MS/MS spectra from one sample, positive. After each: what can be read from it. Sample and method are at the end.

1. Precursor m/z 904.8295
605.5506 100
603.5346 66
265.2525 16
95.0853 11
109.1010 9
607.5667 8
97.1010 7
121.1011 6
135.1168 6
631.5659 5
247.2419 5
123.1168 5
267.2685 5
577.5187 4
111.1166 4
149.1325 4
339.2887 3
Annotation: [M+NH4]+ of TG 54:2, C57H106O6 (rule-based lipid annotation). RT = 28.6 min.
Peak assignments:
- 631.5659 C41H75O4+
- 607.5667 C39H75O4+
- 605.5506 C39H73O4+
- 603.5346 C39H71O4+
- 267.2685 C18H35O+
- 265.2525 C18H33O+
- 247.2419 C18H31+
- 135.1168 C10H15+
- 123.1168 C9H15+
- 121.1011 C9H13+
- 109.1010 C8H13+
- 97.1010 C7H13+
- 95.0853 C7H11+

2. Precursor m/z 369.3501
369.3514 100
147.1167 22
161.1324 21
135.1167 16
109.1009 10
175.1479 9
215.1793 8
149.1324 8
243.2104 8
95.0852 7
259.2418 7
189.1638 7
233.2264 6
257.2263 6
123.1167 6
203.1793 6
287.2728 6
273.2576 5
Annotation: Composition C27H45+; not identified further. Class: Steroids and steroid derivatives. RT = 28.6 min.
Peak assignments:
- 369.3514 C27H45+ (precursor)
- 287.2728 C21H35+
- 273.2576 C20H33+
- 259.2418 C19H31+
- 257.2263 C19H29+
- 243.2104 C18H27+
- 233.2264 C17H29+
- 215.1793 C16H23+
- 203.1793 C15H23+
- 189.1638 C14H21+
- 175.1479 C13H19+
- 161.1324 C12H17+
- 149.1324 C11H17+
- 147.1167 C11H15+
- 135.1167 C10H15+
- 123.1167 C9H15+
- 109.1009 C8H13+
- 95.0852 C7H11+

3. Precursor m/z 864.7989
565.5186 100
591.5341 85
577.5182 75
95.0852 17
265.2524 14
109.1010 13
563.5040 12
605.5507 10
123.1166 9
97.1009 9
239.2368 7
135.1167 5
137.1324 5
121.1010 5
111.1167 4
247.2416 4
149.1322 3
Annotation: Level 3: TG 51:1 | C54H102O6 | [M+NH4]+. Only the total of carbons and double bonds is known. RT = 28.2 min.
Peak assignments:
- 605.5507 C39H73O4+
- 591.5341 C38H71O4+
- 577.5182 C37H69O4+
- 565.5186 C36H69O4+
- 563.5040 C36H67O4+
- 265.2524 C18H33O+
- 239.2368 C16H31O+
- 137.1324 C10H17+
- 135.1167 C10H15+
- 123.1166 C9H15+
- 121.1010 C9H13+
- 111.1167 C8H15+
- 109.1010 C8H13+
- 97.1009 C7H13+
- 95.0852 C7H11+

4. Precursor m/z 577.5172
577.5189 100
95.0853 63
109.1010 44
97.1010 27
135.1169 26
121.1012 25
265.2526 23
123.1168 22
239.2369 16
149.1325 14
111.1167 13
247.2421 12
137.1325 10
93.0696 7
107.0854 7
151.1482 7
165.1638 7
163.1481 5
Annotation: Composition C37H69O4+; not identified further. Class: Glycerolipids. RT = 28.0 min.
Peak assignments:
- 577.5189 C37H69O4+ (precursor)
- 265.2526 C18H33O+
- 247.2421 C18H31+
- 239.2369 C16H31O+
- 165.1638 C12H21+
- 163.1481 C12H19+
- 151.1482 C11H19+
- 149.1325 C11H17+
- 137.1325 C10H17+
- 135.1169 C10H15+
- 123.1168 C9H15+
- 121.1012 C9H13+
- 111.1167 C8H15+
- 109.1010 C8H13+
- 107.0854 C8H11+
- 97.1010 C7H13+
- 95.0853 C7H11+
- 93.0696 C7H9+

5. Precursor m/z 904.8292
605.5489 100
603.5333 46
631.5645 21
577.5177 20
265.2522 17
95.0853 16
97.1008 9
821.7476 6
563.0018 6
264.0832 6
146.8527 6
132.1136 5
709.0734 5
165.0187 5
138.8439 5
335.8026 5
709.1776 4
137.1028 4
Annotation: Lipid: TG 54:2 (C57H106O6, [M+NH4]+). Sum composition; the individual chains are not resolved. RT = 28.5 min.
Peak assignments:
- 631.5645 C41H75O4+
- 605.5489 C39H73O4+
- 603.5333 C39H71O4+
- 577.5177 C37H69O4+
- 265.2522 C18H33O+
- 165.0187 C8H5O4+
- 97.1008 C7H13+
- 95.0853 C7H11+

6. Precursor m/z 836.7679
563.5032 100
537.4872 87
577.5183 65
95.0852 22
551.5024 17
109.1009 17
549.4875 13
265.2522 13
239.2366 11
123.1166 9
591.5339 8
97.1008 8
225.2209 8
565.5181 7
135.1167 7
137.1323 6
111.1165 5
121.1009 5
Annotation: triacylglycerol; TG 49:1; C52H98O6; [M+NH4]+. RT = 27.9 min.
Peak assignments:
- 591.5339 C38H71O4+
- 577.5183 C37H69O4+
- 565.5181 C36H69O4+
- 563.5032 C36H67O4+
- 551.5024 C35H67O4+
- 549.4875 C35H65O4+
- 537.4872 C34H65O4+
- 265.2522 C18H33O+
- 239.2366 C16H31O+
- 225.2209 C15H29O+
- 137.1323 C10H17+
- 135.1167 C10H15+
- 123.1166 C9H15+
- 121.1009 C9H13+
- 111.1165 C8H15+
- 109.1009 C8H13+
- 97.1008 C7H13+
- 95.0852 C7H11+

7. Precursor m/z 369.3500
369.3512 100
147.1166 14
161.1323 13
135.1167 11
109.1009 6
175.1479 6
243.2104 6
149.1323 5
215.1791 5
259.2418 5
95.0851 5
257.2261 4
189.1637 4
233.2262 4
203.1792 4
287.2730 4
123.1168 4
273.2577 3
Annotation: Composition C27H45+; not identified further. Class: Steroids and steroid derivatives. RT = 28.5 min.
Peak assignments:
- 369.3512 C27H45+ (precursor)
- 287.2730 C21H35+
- 273.2577 C20H33+
- 259.2418 C19H31+
- 257.2261 C19H29+
- 243.2104 C18H27+
- 233.2262 C17H29+
- 215.1791 C16H23+
- 203.1792 C15H23+
- 189.1637 C14H21+
- 175.1479 C13H19+
- 161.1323 C12H17+
- 149.1323 C11H17+
- 147.1166 C11H15+
- 135.1167 C10H15+
- 123.1168 C9H15+
- 109.1009 C8H13+
- 95.0851 C7H11+

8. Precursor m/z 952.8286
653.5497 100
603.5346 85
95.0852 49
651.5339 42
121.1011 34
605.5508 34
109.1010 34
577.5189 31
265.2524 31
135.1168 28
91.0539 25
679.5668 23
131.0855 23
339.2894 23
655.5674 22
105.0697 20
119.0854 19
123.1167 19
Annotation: Level 3: TG 58:6 | C61H106O6 | [M+NH4]+. RT = 27.9 min.
Peak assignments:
- 679.5668 C45H75O4+
- 655.5674 C43H75O4+
- 653.5497 C43H73O4+
- 651.5339 C43H71O4+
- 605.5508 C39H73O4+
- 603.5346 C39H71O4+
- 577.5189 C37H69O4+
- 339.2894 C21H39O3+
- 265.2524 C18H33O+
- 135.1168 C10H15+
- 131.0855 C10H11+
- 123.1167 C9H15+
- 121.1011 C9H13+
- 119.0854 C9H11+
- 109.1010 C8H13+
- 105.0697 C8H9+
- 95.0852 C7H11+
- 91.0539 C7H7+

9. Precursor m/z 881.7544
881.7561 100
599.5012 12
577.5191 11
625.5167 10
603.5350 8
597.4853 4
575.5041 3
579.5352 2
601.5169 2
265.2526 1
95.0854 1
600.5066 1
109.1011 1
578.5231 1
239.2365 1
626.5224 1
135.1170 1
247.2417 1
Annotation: C55H102NaO6+; most likely C55H102O6 as [M+Na]+. No structure assigned. Class: Glycerolipids. RT = 28.2 min.
Peak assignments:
- 881.7561 C55H102NaO6+ (precursor)
- 625.5167 C39H70NaO4+
- 603.5350 C39H71O4+
- 597.4853 C37H66NaO4+
- 579.5352 C37H71O4+
- 577.5191 C37H69O4+
- 575.5041 C37H67O4+
- 265.2526 C18H33O+
- 247.2417 C18H31+
- 239.2365 C16H31O+
- 135.1170 C10H15+
- 109.1011 C8H13+
- 95.0854 C7H11+

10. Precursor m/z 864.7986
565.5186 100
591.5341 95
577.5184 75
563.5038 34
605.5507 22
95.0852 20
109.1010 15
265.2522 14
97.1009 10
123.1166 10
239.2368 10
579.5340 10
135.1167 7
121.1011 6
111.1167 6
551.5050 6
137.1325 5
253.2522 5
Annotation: [M+NH4]+ of TG 51:1, C54H102O6 (rule-based lipid annotation). Only the total of carbons and double bonds is known. RT = 28.3 min.
Peak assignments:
- 605.5507 C39H73O4+
- 591.5341 C38H71O4+
- 579.5340 C37H71O4+
- 577.5184 C37H69O4+
- 565.5186 C36H69O4+
- 563.5038 C36H67O4+
- 265.2522 C18H33O+
- 253.2522 C17H33O+
- 239.2368 C16H31O+
- 137.1325 C10H17+
- 135.1167 C10H15+
- 123.1166 C9H15+
- 121.1011 C9H13+
- 111.1167 C8H15+
- 109.1010 C8H13+
- 97.1009 C7H13+
- 95.0852 C7H11+

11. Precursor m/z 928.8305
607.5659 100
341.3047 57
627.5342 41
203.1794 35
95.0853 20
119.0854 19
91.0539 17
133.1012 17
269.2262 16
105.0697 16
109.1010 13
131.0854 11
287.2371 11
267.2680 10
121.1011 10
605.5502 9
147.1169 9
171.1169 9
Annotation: triacylglycerol; TG 56:4; C59H106O6; [M+NH4]+. Sum composition; the individual chains are not resolved. RT = 28.5 min.
Peak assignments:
- 627.5342 C41H71O4+
- 607.5659 C39H75O4+
- 605.5502 C39H73O4+
- 341.3047 C21H41O3+
- 287.2371 C20H31O+
- 269.2262 C20H29+
- 267.2680 C18H35O+
- 203.1794 C15H23+
- 171.1169 C13H15+
- 147.1169 C11H15+
- 133.1012 C10H13+
- 131.0854 C10H11+
- 121.1011 C9H13+
- 119.0854 C9H11+
- 109.1010 C8H13+
- 105.0697 C8H9+
- 95.0853 C7H11+
- 91.0539 C7H7+

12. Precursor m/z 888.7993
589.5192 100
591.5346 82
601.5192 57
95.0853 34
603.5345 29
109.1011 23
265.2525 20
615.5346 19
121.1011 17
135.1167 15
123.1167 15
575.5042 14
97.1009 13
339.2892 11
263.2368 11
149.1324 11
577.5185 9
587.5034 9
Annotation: triacylglycerol; TG 53:3; C56H102O6; [M+NH4]+. RT = 28.0 min.
Peak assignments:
- 615.5346 C40H71O4+
- 603.5345 C39H71O4+
- 601.5192 C39H69O4+
- 591.5346 C38H71O4+
- 589.5192 C38H69O4+
- 587.5034 C38H67O4+
- 577.5185 C37H69O4+
- 575.5042 C37H67O4+
- 339.2892 C21H39O3+
- 265.2525 C18H33O+
- 263.2368 C18H31O+
- 149.1324 C11H17+
- 135.1167 C10H15+
- 123.1167 C9H15+
- 121.1011 C9H13+
- 109.1011 C8H13+
- 97.1009 C7H13+
- 95.0853 C7H11+

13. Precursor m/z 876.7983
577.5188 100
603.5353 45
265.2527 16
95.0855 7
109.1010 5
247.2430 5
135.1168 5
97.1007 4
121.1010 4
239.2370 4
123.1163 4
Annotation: triacylglycerol; TG 52:2; C55H102O6; [M+NH4]+. Only the total of carbons and double bonds is known. RT = 28.0 min.
Peak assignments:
- 603.5353 C39H71O4+
- 577.5188 C37H69O4+
- 265.2527 C18H33O+
- 135.1168 C10H15+
- 121.1010 C9H13+
- 109.1010 C8H13+
- 97.1007 C7H13+
- 95.0855 C7H11+

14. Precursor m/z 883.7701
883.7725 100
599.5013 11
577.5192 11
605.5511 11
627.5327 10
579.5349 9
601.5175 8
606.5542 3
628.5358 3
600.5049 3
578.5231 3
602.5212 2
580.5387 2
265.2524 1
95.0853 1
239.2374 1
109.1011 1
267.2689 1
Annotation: C55H104NaO6+; most likely C55H104O6 as [M+Na]+. No structure assigned. Class: Glycerolipids. RT = 28.5 min.
Peak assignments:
- 883.7725 C55H104NaO6+ (precursor)
- 627.5327 C39H72NaO4+
- 605.5511 C39H73O4+
- 599.5013 C37H68NaO4+
- 579.5349 C37H71O4+
- 577.5192 C37H69O4+
- 267.2689 C18H35O+
- 265.2524 C18H33O+
- 239.2374 C16H31O+
- 109.1011 C8H13+
- 95.0853 C7H11+

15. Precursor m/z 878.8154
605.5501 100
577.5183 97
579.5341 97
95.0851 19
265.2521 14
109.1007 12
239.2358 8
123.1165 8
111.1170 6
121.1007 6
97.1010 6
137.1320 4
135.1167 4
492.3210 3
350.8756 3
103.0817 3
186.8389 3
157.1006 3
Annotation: Lipid: TG 52:1 (C55H104O6, [M+NH4]+). Sum composition; the individual chains are not resolved. RT = 28.5 min.
Peak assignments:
- 605.5501 C39H73O4+
- 579.5341 C37H71O4+
- 577.5183 C37H69O4+
- 265.2521 C18H33O+
- 239.2358 C16H31O+
- 137.1320 C10H17+
- 135.1167 C10H15+
- 123.1165 C9H15+
- 121.1007 C9H13+
- 111.1170 C8H15+
- 109.1007 C8H13+
- 97.1010 C7H13+
- 95.0851 C7H11+

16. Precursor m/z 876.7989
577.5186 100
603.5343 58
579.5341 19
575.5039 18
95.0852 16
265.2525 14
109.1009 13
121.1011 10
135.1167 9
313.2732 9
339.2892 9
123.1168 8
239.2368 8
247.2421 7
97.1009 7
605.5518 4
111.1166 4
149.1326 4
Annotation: [M+NH4]+ of TG 52:2, C55H102O6 (rule-based lipid annotation). Sum composition; the individual chains are not resolved. RT = 28.3 min.
Peak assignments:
- 605.5518 C39H73O4+
- 603.5343 C39H71O4+
- 579.5341 C37H71O4+
- 577.5186 C37H69O4+
- 575.5039 C37H67O4+
- 339.2892 C21H39O3+
- 313.2732 C19H37O3+
- 265.2525 C18H33O+
- 247.2421 C18H31+
- 239.2368 C16H31O+
- 135.1167 C10H15+
- 123.1168 C9H15+
- 121.1011 C9H13+
- 111.1166 C8H15+
- 109.1009 C8H13+
- 97.1009 C7H13+
- 95.0852 C7H11+

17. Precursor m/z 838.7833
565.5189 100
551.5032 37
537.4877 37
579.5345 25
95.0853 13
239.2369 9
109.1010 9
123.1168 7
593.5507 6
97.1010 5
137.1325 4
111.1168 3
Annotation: Lipid: TG 49:0 (C52H100O6, [M+NH4]+). RT = 28.2 min.
Peak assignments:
- 593.5507 C38H73O4+
- 579.5345 C37H71O4+
- 565.5189 C36H69O4+
- 551.5032 C35H67O4+
- 537.4877 C34H65O4+
- 239.2369 C16H31O+
- 137.1325 C10H17+
- 123.1168 C9H15+
- 109.1010 C8H13+
- 97.1010 C7H13+
- 95.0853 C7H11+

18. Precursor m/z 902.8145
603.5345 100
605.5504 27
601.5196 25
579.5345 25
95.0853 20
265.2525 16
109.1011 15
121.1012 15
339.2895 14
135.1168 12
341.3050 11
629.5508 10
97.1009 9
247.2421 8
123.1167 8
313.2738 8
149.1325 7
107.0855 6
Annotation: Lipid: TG 54:3 (C57H104O6, [M+NH4]+). RT = 28.4 min.
Peak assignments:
- 629.5508 C41H73O4+
- 605.5504 C39H73O4+
- 603.5345 C39H71O4+
- 601.5196 C39H69O4+
- 579.5345 C37H71O4+
- 341.3050 C21H41O3+
- 339.2895 C21H39O3+
- 313.2738 C19H37O3+
- 265.2525 C18H33O+
- 247.2421 C18H31+
- 149.1325 C11H17+
- 135.1168 C10H15+
- 123.1167 C9H15+
- 121.1012 C9H13+
- 109.1011 C8H13+
- 107.0855 C8H11+
- 97.1009 C7H13+
- 95.0853 C7H11+

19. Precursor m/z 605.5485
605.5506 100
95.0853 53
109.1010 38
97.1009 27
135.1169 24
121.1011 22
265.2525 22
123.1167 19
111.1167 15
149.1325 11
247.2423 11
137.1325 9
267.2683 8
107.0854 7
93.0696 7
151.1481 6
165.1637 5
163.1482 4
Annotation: Composition C39H73O4+; not identified further. Class: Glycerolipids. RT = 28.6 min.
Peak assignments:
- 605.5506 C39H73O4+ (precursor)
- 267.2683 C18H35O+
- 265.2525 C18H33O+
- 247.2423 C18H31+
- 165.1637 C12H21+
- 163.1482 C12H19+
- 151.1481 C11H19+
- 149.1325 C11H17+
- 137.1325 C10H17+
- 135.1169 C10H15+
- 123.1167 C9H15+
- 121.1011 C9H13+
- 111.1167 C8H15+
- 109.1010 C8H13+
- 107.0854 C8H11+
- 97.1009 C7H13+
- 95.0853 C7H11+
- 93.0696 C7H9+

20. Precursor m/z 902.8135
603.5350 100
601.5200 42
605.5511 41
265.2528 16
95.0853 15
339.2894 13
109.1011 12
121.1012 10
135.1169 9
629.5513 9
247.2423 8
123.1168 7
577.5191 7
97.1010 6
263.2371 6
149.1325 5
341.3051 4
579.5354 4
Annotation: [M+NH4]+ of TG 54:3, C57H104O6 (rule-based lipid annotation). RT = 28.2 min.
Peak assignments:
- 629.5513 C41H73O4+
- 605.5511 C39H73O4+
- 603.5350 C39H71O4+
- 601.5200 C39H69O4+
- 579.5354 C37H71O4+
- 577.5191 C37H69O4+
- 341.3051 C21H41O3+
- 339.2894 C21H39O3+
- 265.2528 C18H33O+
- 263.2371 C18H31O+
- 247.2423 C18H31+
- 149.1325 C11H17+
- 135.1169 C10H15+
- 123.1168 C9H15+
- 121.1012 C9H13+
- 109.1011 C8H13+
- 97.1010 C7H13+
- 95.0853 C7H11+

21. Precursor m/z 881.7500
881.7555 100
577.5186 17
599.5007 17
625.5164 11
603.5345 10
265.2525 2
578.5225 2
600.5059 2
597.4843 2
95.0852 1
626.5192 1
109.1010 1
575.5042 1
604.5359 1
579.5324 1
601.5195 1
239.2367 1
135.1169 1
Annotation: C55H102NaO6+; most likely C55H102O6 as [M+Na]+. No structure assigned. Class: Glycerolipids. RT = 28.1 min.
Peak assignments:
- 881.7555 C55H102NaO6+ (precursor)
- 625.5164 C39H70NaO4+
- 603.5345 C39H71O4+
- 601.5195 C39H69O4+
- 599.5007 C37H68NaO4+
- 597.4843 C37H66NaO4+
- 577.5186 C37H69O4+
- 575.5042 C37H67O4+
- 265.2525 C18H33O+
- 239.2367 C16H31O+
- 135.1169 C10H15+
- 109.1010 C8H13+
- 95.0852 C7H11+

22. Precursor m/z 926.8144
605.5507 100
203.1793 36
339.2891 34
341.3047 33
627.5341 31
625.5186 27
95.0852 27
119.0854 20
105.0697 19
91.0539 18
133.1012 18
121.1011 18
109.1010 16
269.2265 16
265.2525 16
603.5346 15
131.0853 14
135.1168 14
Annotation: triacylglycerol; TG 56:5; C59H104O6; [M+NH4]+. Only the total of carbons and double bonds is known. RT = 27.9 min.
Peak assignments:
- 627.5341 C41H71O4+
- 625.5186 C41H69O4+
- 605.5507 C39H73O4+
- 603.5346 C39H71O4+
- 341.3047 C21H41O3+
- 339.2891 C21H39O3+
- 269.2265 C20H29+
- 265.2525 C18H33O+
- 203.1793 C15H23+
- 135.1168 C10H15+
- 133.1012 C10H13+
- 131.0853 C10H11+
- 121.1011 C9H13+
- 119.0854 C9H11+
- 109.1010 C8H13+
- 105.0697 C8H9+
- 95.0852 C7H11+
- 91.0539 C7H7+

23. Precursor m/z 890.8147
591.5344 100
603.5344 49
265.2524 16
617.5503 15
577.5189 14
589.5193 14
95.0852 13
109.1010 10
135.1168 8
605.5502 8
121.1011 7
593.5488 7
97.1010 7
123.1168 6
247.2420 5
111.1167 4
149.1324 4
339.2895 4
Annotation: Lipid: TG 53:2 (C56H104O6, [M+NH4]+). Only the total of carbons and double bonds is known. RT = 28.3 min.
Peak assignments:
- 617.5503 C40H73O4+
- 605.5502 C39H73O4+
- 603.5344 C39H71O4+
- 593.5488 C38H73O4+
- 591.5344 C38H71O4+
- 589.5193 C38H69O4+
- 577.5189 C37H69O4+
- 265.2524 C18H33O+
- 247.2420 C18H31+
- 135.1168 C10H15+
- 123.1168 C9H15+
- 121.1011 C9H13+
- 111.1167 C8H15+
- 109.1010 C8H13+
- 97.1010 C7H13+
- 95.0852 C7H11+

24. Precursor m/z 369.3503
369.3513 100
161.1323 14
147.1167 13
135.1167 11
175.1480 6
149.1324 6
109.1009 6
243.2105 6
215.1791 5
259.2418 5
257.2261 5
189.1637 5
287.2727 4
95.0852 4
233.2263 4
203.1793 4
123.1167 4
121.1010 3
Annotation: Composition C27H45+; not identified further. Class: Steroids and steroid derivatives. RT = 27.9 min.
Peak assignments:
- 369.3513 C27H45+ (precursor)
- 287.2727 C21H35+
- 259.2418 C19H31+
- 257.2261 C19H29+
- 243.2105 C18H27+
- 233.2263 C17H29+
- 215.1791 C16H23+
- 203.1793 C15H23+
- 189.1637 C14H21+
- 175.1480 C13H19+
- 161.1323 C12H17+
- 149.1324 C11H17+
- 147.1167 C11H15+
- 135.1167 C10H15+
- 123.1167 C9H15+
- 121.1010 C9H13+
- 109.1009 C8H13+
- 95.0852 C7H11+

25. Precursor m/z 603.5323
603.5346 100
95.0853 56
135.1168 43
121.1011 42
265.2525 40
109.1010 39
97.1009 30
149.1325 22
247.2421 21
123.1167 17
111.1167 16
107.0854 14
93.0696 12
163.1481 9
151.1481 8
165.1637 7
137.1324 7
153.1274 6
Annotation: Composition C39H71O4+; not identified further. RT = 28.1 min.
Peak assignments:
- 603.5346 C39H71O4+ (precursor)
- 265.2525 C18H33O+
- 247.2421 C18H31+
- 165.1637 C12H21+
- 163.1481 C12H19+
- 153.1274 C10H17O+
- 151.1481 C11H19+
- 149.1325 C11H17+
- 137.1324 C10H17+
- 135.1168 C10H15+
- 123.1167 C9H15+
- 121.1011 C9H13+
- 111.1167 C8H15+
- 109.1010 C8H13+
- 107.0854 C8H11+
- 97.1009 C7H13+
- 95.0853 C7H11+
- 93.0696 C7H9+

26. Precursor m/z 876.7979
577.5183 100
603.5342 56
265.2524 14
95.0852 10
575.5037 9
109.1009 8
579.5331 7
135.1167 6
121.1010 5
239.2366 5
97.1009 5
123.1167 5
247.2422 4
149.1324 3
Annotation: Lipid: TG 52:2 (C55H102O6, [M+NH4]+). Sum composition; the individual chains are not resolved. RT = 28.1 min.
Peak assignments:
- 603.5342 C39H71O4+
- 579.5331 C37H71O4+
- 577.5183 C37H69O4+
- 575.5037 C37H67O4+
- 265.2524 C18H33O+
- 247.2422 C18H31+
- 239.2366 C16H31O+
- 135.1167 C10H15+
- 123.1167 C9H15+
- 121.1010 C9H13+
- 109.1009 C8H13+
- 97.1009 C7H13+
- 95.0852 C7H11+

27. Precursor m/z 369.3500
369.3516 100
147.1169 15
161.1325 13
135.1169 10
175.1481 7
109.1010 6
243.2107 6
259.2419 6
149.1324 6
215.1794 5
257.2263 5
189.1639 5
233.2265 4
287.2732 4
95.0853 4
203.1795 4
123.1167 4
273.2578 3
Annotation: Composition C27H45+; not identified further. RT = 28.3 min.
Peak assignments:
- 369.3516 C27H45+ (precursor)
- 287.2732 C21H35+
- 273.2578 C20H33+
- 259.2419 C19H31+
- 257.2263 C19H29+
- 243.2107 C18H27+
- 233.2265 C17H29+
- 215.1794 C16H23+
- 203.1795 C15H23+
- 189.1639 C14H21+
- 175.1481 C13H19+
- 161.1325 C12H17+
- 149.1324 C11H17+
- 147.1169 C11H15+
- 135.1169 C10H15+
- 123.1167 C9H15+
- 109.1010 C8H13+
- 95.0853 C7H11+

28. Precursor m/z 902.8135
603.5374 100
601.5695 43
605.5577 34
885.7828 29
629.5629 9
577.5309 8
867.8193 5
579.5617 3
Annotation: Level 3: TG 54:3 | C57H104O6 | [M+NH4]+. RT = 28.2 min

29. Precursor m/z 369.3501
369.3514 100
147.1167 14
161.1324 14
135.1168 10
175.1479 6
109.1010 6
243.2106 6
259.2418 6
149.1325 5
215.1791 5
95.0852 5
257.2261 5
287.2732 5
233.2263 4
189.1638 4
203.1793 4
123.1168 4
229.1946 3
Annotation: Composition C27H45+; not identified further. Class: Steroids and steroid derivatives. RT = 28.0 min.
Peak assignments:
- 369.3514 C27H45+ (precursor)
- 287.2732 C21H35+
- 259.2418 C19H31+
- 257.2261 C19H29+
- 243.2106 C18H27+
- 233.2263 C17H29+
- 229.1946 C17H25+
- 215.1791 C16H23+
- 203.1793 C15H23+
- 189.1638 C14H21+
- 175.1479 C13H19+
- 161.1324 C12H17+
- 149.1325 C11H17+
- 147.1167 C11H15+
- 135.1168 C10H15+
- 123.1168 C9H15+
- 109.1010 C8H13+
- 95.0852 C7H11+

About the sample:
Species: Homo sapiens
Acquired on: LTQ Velos ETD
This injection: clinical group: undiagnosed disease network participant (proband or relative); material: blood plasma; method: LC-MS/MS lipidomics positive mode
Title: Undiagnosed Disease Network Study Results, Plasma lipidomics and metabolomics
